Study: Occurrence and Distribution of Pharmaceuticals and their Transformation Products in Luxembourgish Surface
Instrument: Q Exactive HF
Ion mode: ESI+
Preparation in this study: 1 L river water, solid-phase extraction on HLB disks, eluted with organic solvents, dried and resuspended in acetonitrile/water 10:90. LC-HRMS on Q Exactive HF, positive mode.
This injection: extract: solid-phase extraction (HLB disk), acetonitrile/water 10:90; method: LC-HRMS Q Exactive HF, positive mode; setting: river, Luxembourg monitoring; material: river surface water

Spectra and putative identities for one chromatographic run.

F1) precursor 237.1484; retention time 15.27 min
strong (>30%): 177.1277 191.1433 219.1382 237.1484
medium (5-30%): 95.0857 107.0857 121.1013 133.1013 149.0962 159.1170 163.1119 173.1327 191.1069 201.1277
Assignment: Ion C14H21O3+, likely [M+H]+ of C14H20O3; structure open. Estimated probability 0.78.
Fragment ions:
  237.1484 precursor
  219.1382 C14H19O2+ (H2O lost)
  201.1277 C14H17O+ (2 H2O lost)
  191.1433 C13H19O+ (CH2O2 lost)
  191.1069 C12H15O2+ (C2H6O lost)
  177.1277 C12H17O+ (C2H4O2 lost)
  173.1327 C13H17+ (CH2O2 + H2O lost)
  163.1119 C11H15O+ (C3H6O2 lost)
  159.1170 C12H15+ (C2H6O3 lost)
  149.0962 C10H13O+ (C4H8O2 lost)
  133.1013 C10H13+
  121.1013 C9H13+
  107.0857 C8H11+
  95.0857 C7H11+

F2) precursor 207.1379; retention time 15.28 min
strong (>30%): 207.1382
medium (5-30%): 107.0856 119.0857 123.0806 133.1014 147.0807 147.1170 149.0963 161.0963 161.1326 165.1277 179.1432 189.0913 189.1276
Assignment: Ion formula C13H19O2+; adduct and structure open. Estimated probability 1.00.
Fragment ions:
  207.1382 precursor
  189.1276 C13H17O+ (H2O lost)
  179.1432 C12H19O+ (CO lost)
  165.1277 C11H17O+ (C2H2O lost)
  161.1326 C12H17+ (CH2O2 lost)
  161.0963 C11H13O+ (C2H6O lost)
  149.0963 C10H13O+ (C3H6O lost)
  147.1170 C11H15+ (C2H4O2 lost)
  147.0807 C10H11O+ (C3H8O lost)
  133.1014 C10H13+ (C3H6O2 lost)
  123.0806 C8H11O+ (C5H8O lost)
  119.0857 C9H11+ (C4H8O2 lost)
  107.0856 C8H11+

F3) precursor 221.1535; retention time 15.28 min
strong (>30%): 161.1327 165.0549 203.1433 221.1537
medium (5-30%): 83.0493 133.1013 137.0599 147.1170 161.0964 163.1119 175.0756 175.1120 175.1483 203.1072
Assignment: Ion formula C14H21O2+; adduct and structure open. Estimated probability 1.00.
Fragment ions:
  221.1537 precursor
  203.1433 C14H19O+ (H2O lost)
  175.1483 C13H19+ (CH2O2 lost)
  175.1120 C12H15O+ (C2H6O lost)
  163.1119 C11H15O+ (C3H6O lost)
  161.1327 C12H17+ (C2H4O2 lost)
  161.0964 C11H13O+ (C3H8O lost)
  147.1170 C11H15+ (C3H6O2 lost)
  137.0599 C8H9O2+ (C6H12 lost)
  133.1013 C10H13+ (C4H8O2 lost)
  83.0493 C5H7O+

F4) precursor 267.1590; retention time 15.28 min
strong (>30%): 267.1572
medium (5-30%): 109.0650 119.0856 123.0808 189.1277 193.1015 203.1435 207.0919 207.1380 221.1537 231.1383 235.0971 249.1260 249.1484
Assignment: Unknown.

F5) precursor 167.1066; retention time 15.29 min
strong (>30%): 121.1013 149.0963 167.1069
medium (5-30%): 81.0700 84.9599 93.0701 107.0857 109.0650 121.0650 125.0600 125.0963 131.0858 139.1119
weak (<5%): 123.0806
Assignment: Ion formula C10H15O2+; adduct and structure open. Estimated probability 1.00.
Fragment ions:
  167.1069 precursor
  149.0963 C10H13O+ (H2O lost)
  139.1119 C9H15O+ (CO lost)
  131.0858 C10H11+ (2 H2O lost)
  125.0963 C8H13O+ (C2H2O lost)
  125.0600 C7H9O2+ (C3H6 lost)
  123.0806 C8H11O+ (C2H4O lost)
  121.1013 C9H13+ (CH2O2 lost)
  121.0650 C8H9O+ (C2H6O lost)
  109.0650 C7H9O+ (C3H6O lost)
  107.0857 C8H11+ (C2H4O2 lost)
  93.0701 C7H9+ (C3H6O2 lost)
  81.0700 C6H9+ (C4H6O2 lost)

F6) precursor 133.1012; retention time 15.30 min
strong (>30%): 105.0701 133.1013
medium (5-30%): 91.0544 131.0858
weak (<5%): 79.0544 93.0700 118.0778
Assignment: Ion formula C10H13+; adduct and structure open. Estimated probability 1.00.
Fragment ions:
  133.1013 precursor
  105.0701 C8H9+ (C2H4 lost)
  93.0700 C7H9+ (C3H4 lost)
  91.0544 C7H7+ (C3H6 lost)
  79.0544 C6H7+ (C4H6 lost)

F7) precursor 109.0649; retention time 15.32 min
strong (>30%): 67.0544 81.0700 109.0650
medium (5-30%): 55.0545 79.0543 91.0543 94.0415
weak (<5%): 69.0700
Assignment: Ion formula C7H9O+; adduct and structure open. Estimated probability 1.00.
Fragment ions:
  109.0650 precursor
  94.0415 C6H6O+•
  91.0543 C7H7+ (H2O lost)
  81.0700 C6H9+ (CO lost)
  79.0543 C6H7+ (CH2O lost)
  67.0544 C5H7+ (C2H2O lost)
  55.0545 C4H7+ (C3H2O lost)

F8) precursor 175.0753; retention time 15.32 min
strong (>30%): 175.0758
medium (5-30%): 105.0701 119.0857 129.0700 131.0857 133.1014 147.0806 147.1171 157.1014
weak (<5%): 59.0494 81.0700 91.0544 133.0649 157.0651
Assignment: Ion formula C11H11O2+; adduct and structure open. Estimated probability 0.99.
Fragment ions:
  175.0758 precursor
  157.0651 C11H9O+ (H2O lost)
  147.0806 C10H11O+ (CO lost)
  133.0649 C9H9O+ (C2H2O lost)
  131.0857 C10H11+ (CO2 lost)
  129.0700 C10H9+ (CH2O2 lost)
  119.0857 C9H11+ (C2O2 lost)
  105.0701 C8H9+ (C3H2O2 lost)
  91.0544 C7H7+ (C4H4O2 lost)
  59.0494 C3H7O+

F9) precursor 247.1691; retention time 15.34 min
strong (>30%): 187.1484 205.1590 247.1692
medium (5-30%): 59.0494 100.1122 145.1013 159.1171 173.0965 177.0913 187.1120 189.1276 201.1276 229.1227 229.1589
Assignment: Ion formula C16H23O2+; adduct and structure open. Estimated probability 1.00.
Fragment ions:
  247.1692 precursor
  229.1589 C16H21O+ (H2O lost)
  205.1590 C14H21O+ (C2H2O lost)
  201.1276 C14H17O+ (C2H6O lost)
  189.1276 C13H17O+ (C3H6O lost)
  187.1484 C14H19+ (C2H4O2 lost)
  187.1120 C13H15O+ (C3H8O lost)
  177.0913 C11H13O2+ (C5H10 lost)
  173.0965 C12H13O+ (C4H10O lost)
  159.1171 C12H15+ (C4H8O2 lost)
  145.1013 C11H13+
  59.0494 C3H7O+

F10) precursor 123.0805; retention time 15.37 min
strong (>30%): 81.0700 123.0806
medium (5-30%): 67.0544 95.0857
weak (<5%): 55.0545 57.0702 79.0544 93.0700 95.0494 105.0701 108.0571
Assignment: Ion formula C8H11O+; adduct and structure open. Class: Phenols. Estimated probability 1.00.
Fragment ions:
  123.0806 precursor
  105.0701 C8H9+ (H2O lost)
  95.0857 C7H11+ (CO lost)
  95.0494 C6H7O+ (C2H4 lost)
  93.0700 C7H9+ (CH2O lost)
  81.0700 C6H9+ (C2H2O lost)
  79.0544 C6H7+ (C2H4O lost)
  67.0544 C5H7+ (C3H4O lost)
  57.0702 C4H9+ (C4H2O lost)
  55.0545 C4H7+ (C4H4O lost)

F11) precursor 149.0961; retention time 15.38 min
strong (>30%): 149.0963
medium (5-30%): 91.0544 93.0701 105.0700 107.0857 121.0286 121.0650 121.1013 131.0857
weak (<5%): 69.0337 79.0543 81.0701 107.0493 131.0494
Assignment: Ion formula C10H13O+; adduct and structure open. Estimated probability 1.00.
Fragment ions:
  149.0963 precursor
  131.0857 C10H11+ (H2O lost)
  121.1013 C9H13+ (CO lost)
  121.0650 C8H9O+ (C2H4 lost)
  107.0857 C8H11+ (C2H2O lost)
  107.0493 C7H7O+ (C3H6 lost)
  105.0700 C8H9+ (C2H4O lost)
  93.0701 C7H9+ (C3H4O lost)
  91.0544 C7H7+ (C3H6O lost)
  81.0701 C6H9+ (C4H4O lost)
  79.0543 C6H7+ (C4H6O lost)
  69.0337 C4H5O+ (C6H8 lost)

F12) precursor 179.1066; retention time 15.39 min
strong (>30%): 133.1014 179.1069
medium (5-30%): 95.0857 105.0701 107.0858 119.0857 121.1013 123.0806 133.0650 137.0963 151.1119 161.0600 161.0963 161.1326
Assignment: Ion formula C11H15O2+; adduct and structure open. Estimated probability 1.00.
Fragment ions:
  179.1069 precursor
  161.0963 C11H13O+ (H2O lost)
  151.1119 C10H15O+ (CO lost)
  137.0963 C9H13O+ (C2H2O lost)
  133.1014 C10H13+ (CH2O2 lost)
  133.0650 C9H9O+ (C2H6O lost)
  123.0806 C8H11O+ (C3H4O lost)
  121.1013 C9H13+ (C2H2O2 lost)
  119.0857 C9H11+ (C2H4O2 lost)
  107.0858 C8H11+ (C3H4O2 lost)
  105.0701 C8H9+ (C3H6O2 lost)
  95.0857 C7H11+ (C4H4O2 lost)

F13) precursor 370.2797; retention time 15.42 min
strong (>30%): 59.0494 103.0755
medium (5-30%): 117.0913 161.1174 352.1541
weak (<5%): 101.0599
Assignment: Ion C17H40NO7+, likely [M+NH4]+ of C17H36O7; structure open. Class: Organooxygen compounds. Estimated probability 0.97.
Fragment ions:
  161.1174 C8H17O3+
  117.0913 C6H13O2+
  103.0755 C5H11O2+
  101.0599 C5H9O2+
  59.0494 C3H7O+
Possible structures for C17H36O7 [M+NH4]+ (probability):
  0.10 CC(O)COC(C)COC(C)COC(C)COC(C)COCCO (in silico)
  0.03 CC(CO)OCC(C)OCC(C)OCC(C)OCC(C)OCCO (in silico)
  0.87 something else

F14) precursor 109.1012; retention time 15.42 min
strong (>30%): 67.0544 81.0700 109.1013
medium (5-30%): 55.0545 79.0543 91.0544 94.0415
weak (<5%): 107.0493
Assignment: Ion formula C8H13+; adduct and structure open. Estimated probability 1.00.
Fragment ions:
  109.1013 precursor
  81.0700 C6H9+ (C2H4 lost)
  79.0543 C6H7+ (C2H6 lost)
  67.0544 C5H7+ (C3H6 lost)
  55.0545 C4H7+ (C4H6 lost)

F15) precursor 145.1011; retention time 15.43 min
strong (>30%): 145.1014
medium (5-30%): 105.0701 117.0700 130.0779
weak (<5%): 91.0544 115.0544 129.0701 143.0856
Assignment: Ion formula C11H13+; adduct and structure open. Estimated probability 1.00.
Fragment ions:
  145.1014 precursor
  130.0779 C10H10+•
  129.0701 C10H9+ (CH4 lost)
  117.0700 C9H9+ (C2H4 lost)
  115.0544 C9H7+ (C2H6 lost)
  105.0701 C8H9+ (C3H4 lost)
  91.0544 C7H7+ (C4H6 lost)

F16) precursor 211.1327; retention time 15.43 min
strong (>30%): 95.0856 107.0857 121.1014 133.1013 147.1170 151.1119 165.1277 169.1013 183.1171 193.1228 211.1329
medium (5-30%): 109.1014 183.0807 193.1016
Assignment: Ion formula C12H19O3+; adduct and structure open. Estimated probability 1.00.
Fragment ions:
  211.1329 precursor
  193.1228 C12H17O2+ (H2O lost)
  165.1277 C11H17O+ (CH2O2 lost)
  151.1119 C10H15O+ (C2H4O2 lost)
  147.1170 C11H15+ (CH2O2 + H2O lost)
  133.1013 C10H13+ (C2H6O3 lost)
  121.1014 C9H13+ (C3H6O3 lost)
  109.1014 C8H13+
  107.0857 C8H11+
  95.0856 C7H11+

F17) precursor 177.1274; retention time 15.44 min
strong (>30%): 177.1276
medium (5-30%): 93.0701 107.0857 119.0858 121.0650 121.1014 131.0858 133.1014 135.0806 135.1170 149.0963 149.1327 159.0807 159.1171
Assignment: Ion formula C12H17O+; adduct and structure open. Estimated probability 1.00.
Fragment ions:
  177.1276 precursor
  159.1171 C12H15+ (H2O lost)
  149.1327 C11H17+ (CO lost)
  149.0963 C10H13O+ (C2H4 lost)
  135.1170 C10H15+ (C2H2O lost)
  135.0806 C9H11O+ (C3H6 lost)
  133.1014 C10H13+ (C2H4O lost)
  131.0858 C10H11+ (C2H6O lost)
  121.1014 C9H13+ (C3H4O lost)
  121.0650 C8H9O+ (C4H8 lost)
  119.0858 C9H11+ (C3H6O lost)
  107.0857 C8H11+ (C4H6O lost)
  93.0701 C7H9+ (C5H8O lost)

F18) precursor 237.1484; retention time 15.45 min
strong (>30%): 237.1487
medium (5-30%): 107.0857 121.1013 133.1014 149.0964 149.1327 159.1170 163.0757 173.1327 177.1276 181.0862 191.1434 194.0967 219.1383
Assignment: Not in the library, but it fragments like Terrecyclic Acid (C=C1C(=O)CC2C3CCC(C(=O)O)C12CC3(C)C) offset by -12.0000 = -C. So [M+H]+ of C14H20O3. The link is tentative.
Fragment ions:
  237.1487 precursor
  219.1383 C14H19O2+ (H2O lost)
  191.1434 C13H19O+ (CH2O2 lost)
  181.0862 C10H13O3+ (C4H8 lost)
  177.1276 C12H17O+ (C2H4O2 lost)
  173.1327 C13H17+ (CH2O2 + H2O lost)
  163.0757 C10H11O2+ (C4H10O lost)
  159.1170 C12H15+ (C2H6O3 lost)
  149.1327 C11H17+ (C3H4O3 lost)
  149.0964 C10H13O+ (C4H8O2 lost)
  133.1014 C10H13+
  121.1013 C9H13+
  107.0857 C8H11+

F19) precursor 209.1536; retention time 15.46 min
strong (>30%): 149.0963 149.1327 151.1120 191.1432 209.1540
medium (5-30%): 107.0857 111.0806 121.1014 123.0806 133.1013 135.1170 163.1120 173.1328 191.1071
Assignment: Ion formula C13H21O2+; adduct and structure open. Estimated probability 1.00.
Fragment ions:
  209.1540 precursor
  191.1432 C13H19O+ (H2O lost)
  173.1328 C13H17+ (2 H2O lost)
  163.1120 C11H15O+ (C2H6O lost)
  151.1120 C10H15O+ (C3H6O lost)
  149.1327 C11H17+ (C2H4O2 lost)
  149.0963 C10H13O+ (C3H8O lost)
  135.1170 C10H15+ (C3H6O2 lost)
  133.1013 C10H13+ (C3H8O2 lost)
  123.0806 C8H11O+ (C5H10O lost)
  121.1014 C9H13+ (C4H8O2 lost)
  111.0806 C7H11O+ (C6H10O lost)
  107.0857 C8H11+

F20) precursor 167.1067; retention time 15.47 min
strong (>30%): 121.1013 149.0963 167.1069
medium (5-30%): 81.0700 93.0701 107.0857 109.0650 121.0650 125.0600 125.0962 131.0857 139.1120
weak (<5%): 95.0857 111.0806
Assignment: Ion formula C10H15O2+; adduct and structure open. Estimated probability 1.00.
Fragment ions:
  167.1069 precursor
  149.0963 C10H13O+ (H2O lost)
  139.1120 C9H15O+ (CO lost)
  131.0857 C10H11+ (2 H2O lost)
  125.0962 C8H13O+ (C2H2O lost)
  125.0600 C7H9O2+ (C3H6 lost)
  121.1013 C9H13+ (CH2O2 lost)
  121.0650 C8H9O+ (C2H6O lost)
  111.0806 C7H11O+ (C3H4O lost)
  109.0650 C7H9O+ (C3H6O lost)
  107.0857 C8H11+ (C2H4O2 lost)
  95.0857 C7H11+ (C3H4O2 lost)
  93.0701 C7H9+ (C3H6O2 lost)
  81.0700 C6H9+ (C4H6O2 lost)

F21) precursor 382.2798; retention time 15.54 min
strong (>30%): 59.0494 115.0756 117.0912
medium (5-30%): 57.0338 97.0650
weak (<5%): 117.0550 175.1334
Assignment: Ion C18H40NO7+, likely [M+NH4]+ of C18H36O7; structure open. Class: Organooxygen compounds. Estimated probability 0.98.
Fragment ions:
  175.1334 C9H19O3+
  117.0912 C6H13O2+
  117.0550 C5H9O3+
  115.0756 C6H11O2+
  97.0650 C6H9O+
  59.0494 C3H7O+
  57.0338 C3H5O+

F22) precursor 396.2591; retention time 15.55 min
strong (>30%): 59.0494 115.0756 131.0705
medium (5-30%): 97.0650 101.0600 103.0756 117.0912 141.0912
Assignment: Ion C18H38NO8+, likely [M+NH4]+ of C18H34O8; structure open. Estimated probability 0.92.
Fragment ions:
  141.0912 C8H13O2+
  131.0705 C6H11O3+
  117.0912 C6H13O2+
  115.0756 C6H11O2+
  103.0756 C5H11O2+
  101.0600 C5H9O2+
  97.0650 C6H9O+
  59.0494 C3H7O+

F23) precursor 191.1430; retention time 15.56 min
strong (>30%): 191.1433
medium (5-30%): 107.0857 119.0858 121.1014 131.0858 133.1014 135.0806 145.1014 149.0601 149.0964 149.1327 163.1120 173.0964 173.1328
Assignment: Ion formula C13H19O+; adduct and structure open. Estimated probability 1.00.
Fragment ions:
  191.1433 precursor
  173.1328 C13H17+ (H2O lost)
  163.1120 C11H15O+ (C2H4 lost)
  149.1327 C11H17+ (C2H2O lost)
  149.0964 C10H13O+ (C3H6 lost)
  145.1014 C11H13+ (C2H6O lost)
  135.0806 C9H11O+ (C4H8 lost)
  133.1014 C10H13+ (C3H6O lost)
  131.0858 C10H11+ (C3H8O lost)
  121.1014 C9H13+ (C4H6O lost)
  119.0858 C9H11+ (C4H8O lost)
  107.0857 C8H11+ (C5H8O lost)

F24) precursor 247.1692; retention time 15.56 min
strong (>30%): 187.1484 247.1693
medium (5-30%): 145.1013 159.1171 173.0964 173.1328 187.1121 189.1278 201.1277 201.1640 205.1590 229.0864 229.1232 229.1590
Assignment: Ion formula C16H23O2+; adduct and structure open. Estimated probability 0.99.
Fragment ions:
  247.1693 precursor
  229.1590 C16H21O+ (H2O lost)
  205.1590 C14H21O+ (C2H2O lost)
  201.1640 C15H21+ (CH2O2 lost)
  201.1277 C14H17O+ (C2H6O lost)
  189.1278 C13H17O+ (C3H6O lost)
  187.1484 C14H19+ (C2H4O2 lost)
  187.1121 C13H15O+ (C3H8O lost)
  173.1328 C13H17+ (C3H6O2 lost)
  173.0964 C12H13O+ (C4H10O lost)
  159.1171 C12H15+ (C4H8O2 lost)
  145.1013 C11H13+

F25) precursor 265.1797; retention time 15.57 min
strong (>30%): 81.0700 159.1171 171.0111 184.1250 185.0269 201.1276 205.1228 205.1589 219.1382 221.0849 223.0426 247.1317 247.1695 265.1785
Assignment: Ion formula C16H25O3+; adduct and structure open. Estimated probability 0.97.
Fragment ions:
  265.1785 precursor
  247.1695 C16H23O2+ (H2O lost)
  219.1382 C14H19O2+ (C2H6O lost)
  205.1589 C14H21O+ (C2H4O2 lost)
  205.1228 C13H17O2+ (C3H8O lost)
  201.1276 C14H17O+ (C2H8O2 lost)
  184.1250 C14H16+•
  159.1171 C12H15+
  81.0700 C6H9+

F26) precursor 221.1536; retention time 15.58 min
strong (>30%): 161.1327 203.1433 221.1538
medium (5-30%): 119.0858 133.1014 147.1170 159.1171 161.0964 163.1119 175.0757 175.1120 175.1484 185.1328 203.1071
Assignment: Ion formula C14H21O2+; adduct and structure open. Estimated probability 0.99.
Fragment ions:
  221.1538 precursor
  203.1433 C14H19O+ (H2O lost)
  185.1328 C14H17+ (2 H2O lost)
  175.1484 C13H19+ (CH2O2 lost)
  175.1120 C12H15O+ (C2H6O lost)
  163.1119 C11H15O+ (C3H6O lost)
  161.1327 C12H17+ (C2H4O2 lost)
  161.0964 C11H13O+ (C3H8O lost)
  159.1171 C12H15+ (C2H6O2 lost)
  147.1170 C11H15+ (C3H6O2 lost)
  133.1014 C10H13+ (C4H8O2 lost)
  119.0858 C9H11+

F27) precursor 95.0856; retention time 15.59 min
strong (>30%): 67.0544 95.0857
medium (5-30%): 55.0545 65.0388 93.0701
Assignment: Ion formula C7H11+; adduct and structure open. Estimated probability 1.00.
Fragment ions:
  95.0857 precursor
  67.0544 C5H7+ (C2H4 lost)
  65.0388 C5H5+ (C2H6 lost)
  55.0545 C4H7+ (C3H4 lost)

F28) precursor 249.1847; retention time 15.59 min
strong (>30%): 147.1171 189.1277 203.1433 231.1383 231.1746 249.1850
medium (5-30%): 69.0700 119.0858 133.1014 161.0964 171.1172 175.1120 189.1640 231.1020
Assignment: Ion formula C16H25O2+; adduct and structure open. Estimated probability 1.00.
Fragment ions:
  249.1850 precursor
  231.1746 C16H23O+ (H2O lost)
  203.1433 C14H19O+ (C2H6O lost)
  189.1640 C14H21+ (C2H4O2 lost)
  189.1277 C13H17O+ (C3H8O lost)
  175.1120 C12H15O+ (C4H10O lost)
  171.1172 C13H15+ (C3H10O2 lost)
  161.0964 C11H13O+ (C5H12O lost)
  147.1171 C11H15+
  133.1014 C10H13+
  119.0858 C9H11+
  69.0700 C5H9+

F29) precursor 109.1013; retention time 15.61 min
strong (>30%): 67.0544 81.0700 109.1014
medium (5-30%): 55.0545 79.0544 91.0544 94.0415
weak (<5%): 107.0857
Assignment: Ion formula C8H13+; adduct and structure open. Estimated probability 1.00.
Fragment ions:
  109.1014 precursor
  81.0700 C6H9+ (C2H4 lost)
  79.0544 C6H7+ (C2H6 lost)
  67.0544 C5H7+ (C3H6 lost)
  55.0545 C4H7+ (C4H6 lost)

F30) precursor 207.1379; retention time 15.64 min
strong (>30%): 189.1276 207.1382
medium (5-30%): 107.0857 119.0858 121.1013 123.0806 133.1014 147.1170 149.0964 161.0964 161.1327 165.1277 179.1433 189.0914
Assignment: Ion formula C13H19O2+; adduct and structure open. Estimated probability 1.00.
Fragment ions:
  207.1382 precursor
  189.1276 C13H17O+ (H2O lost)
  179.1433 C12H19O+ (CO lost)
  165.1277 C11H17O+ (C2H2O lost)
  161.1327 C12H17+ (CH2O2 lost)
  161.0964 C11H13O+ (C2H6O lost)
  149.0964 C10H13O+ (C3H6O lost)
  147.1170 C11H15+ (C2H4O2 lost)
  133.1014 C10H13+ (C3H6O2 lost)
  123.0806 C8H11O+ (C5H8O lost)
  121.1013 C9H13+ (C4H6O2 lost)
  119.0858 C9H11+ (C4H8O2 lost)
  107.0857 C8H11+

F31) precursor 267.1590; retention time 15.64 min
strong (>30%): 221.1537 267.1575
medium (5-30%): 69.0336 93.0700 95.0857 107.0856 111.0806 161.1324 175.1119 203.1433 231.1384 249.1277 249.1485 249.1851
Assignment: C15H22O4, [M+H]+: CC(C(=O)O)=C1CCC2(C)CCC(O)C(C)C2C1=O or an isomer (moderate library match).
Fragment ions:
  267.1575 precursor
  249.1485 C15H21O3+ (H2O lost)
  231.1384 C15H19O2+ (2 H2O lost)
  221.1537 C14H21O2+ (CH2O2 lost)
  203.1433 C14H19O+ (CH2O2 + H2O lost)
  175.1119 C12H15O+ (C3H8O3 lost)
  161.1324 C12H17+
  111.0806 C7H11O+
  107.0856 C8H11+
  95.0857 C7H11+
  93.0700 C7H9+
  69.0336 C4H5O+

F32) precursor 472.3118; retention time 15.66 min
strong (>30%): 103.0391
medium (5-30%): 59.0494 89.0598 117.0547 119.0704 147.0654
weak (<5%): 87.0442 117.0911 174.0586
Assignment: Ion C21H46NO10+, likely [M+NH4]+ of C21H42O10; structure open. Class: Carboxylic acids and derivatives. Estimated probability 0.97.
Fragment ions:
  147.0654 C6H11O4+
  119.0704 C5H11O3+
  117.0911 C6H13O2+
  117.0547 C5H9O3+
  103.0391 C4H7O3+
  89.0598 C4H9O2+
  87.0442 C4H7O2+
  59.0494 C3H7O+

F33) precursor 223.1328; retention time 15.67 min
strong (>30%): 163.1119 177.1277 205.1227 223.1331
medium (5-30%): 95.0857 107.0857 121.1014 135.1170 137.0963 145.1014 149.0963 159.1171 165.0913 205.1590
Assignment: Ion formula C13H19O3+; adduct and structure open. Estimated probability 1.00.
Fragment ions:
  223.1331 precursor
  205.1227 C13H17O2+ (H2O lost)
  177.1277 C12H17O+ (CH2O2 lost)
  165.0913 C10H13O2+ (C3H6O lost)
  163.1119 C11H15O+ (C2H4O2 lost)
  159.1171 C12H15+ (CH2O2 + H2O lost)
  149.0963 C10H13O+ (C3H6O2 lost)
  145.1014 C11H13+ (C2H6O3 lost)
  137.0963 C9H13O+ (C4H6O2 lost)
  135.1170 C10H15+ (C3H4O3 lost)
  121.1014 C9H13+
  107.0857 C8H11+
  95.0857 C7H11+
